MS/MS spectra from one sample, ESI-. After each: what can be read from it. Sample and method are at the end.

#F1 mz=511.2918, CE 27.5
165.129(22) C11H17O-|183.139(100) C11H19O2-|184.142(3)|209.118(4) C12H17O3-|227.129(17) C12H19O4-|301.166(12) C15H25O6-|453.192(2)|511.292(31) C27H43O9- precursor
What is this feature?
The ion is C27H43O9-. Class: Glycerolipids. Confidence 0.93.

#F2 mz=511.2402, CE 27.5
59.014(47) C2H3O2-|61.988(38)|71.014(47) C3H3O2-|73.029(15) C3H5O2-|85.030(21) C4H5O2-|89.025(20) C3H5O3-|99.009(9) C4H3O3-|101.025(31) C4H5O3-|113.025(14) C5H5O3-|125.025(14) C6H5O3-|149.045(9) C5H9O5-|161.046(14) C6H9O5-|285.038(28)|286.045(32)|319.178(12)|328.054(12)|448.097(54)|451.219(100) C20H35O11-
Best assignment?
The ion is C22H39O13-. Confidence 1.00.

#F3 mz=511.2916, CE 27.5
83.050(7) C5H7O-|125.097(3)|163.113(4) C11H15O-|165.128(2)|171.103(33) C9H15O3-|185.119(2)|209.118(100) C12H17O3-|210.122(4)|221.119(2)|227.129(10) C12H19O4-|247.134(11) C15H19O3-|265.146(3)|449.256(4)|475.270(4) C27H39O7-|493.280(2)|511.292(4) C27H43O9- precursor
Annotation?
Likely formula C27H44O9 ([M-H]-, ion C27H43O9-). Confidence 0.94.

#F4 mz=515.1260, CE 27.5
59.014(52) C2H3O2-|71.014(48) C3H3O2-|78.959(6)|85.029(15) C4H5O2-|87.009(5) C3H3O3-|89.025(49) C3H5O3-|96.960(9)|96.969(11)|101.024(18) C4H5O3-|113.025(16) C5H5O3-|119.035(18) C4H7O4-|129.019(5) C5H5O4-|142.999(15) C5H3O5-|161.046(5) C6H9O5-|172.899(8)|173.009(7) C6H5O6-|179.056(26) C6H11O6-|341.109(100) C12H21O11-
What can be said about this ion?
The ion is C18H27O17-. Confidence 0.97.

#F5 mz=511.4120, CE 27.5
58.030(30) C2H4NO-|70.030(26) C3H4NO-|73.030(4) C3H5O2-|78.959(2)|85.030(10) C4H5O2-|87.057(4) C3H7N2O-|102.056(44) C4H8NO2-|111.057(7) C5H7N2O-|129.067(20) C5H9N2O2-|152.996(4)|156.067(18) C7H10NO3-|173.093(6) C7H13N2O3-|215.104(7) C9H15N2O4-|283.265(16) C18H35O2-|284.268(1)|493.403(2) C29H53N2O4-|511.412(100) C29H55N2O5- precursor
Annotation?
Level 4: C29H56N2O5 | [M-H]-.

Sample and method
Source given for the study: Rhynchosia volubilis
Instrument: Q Exactive
Project: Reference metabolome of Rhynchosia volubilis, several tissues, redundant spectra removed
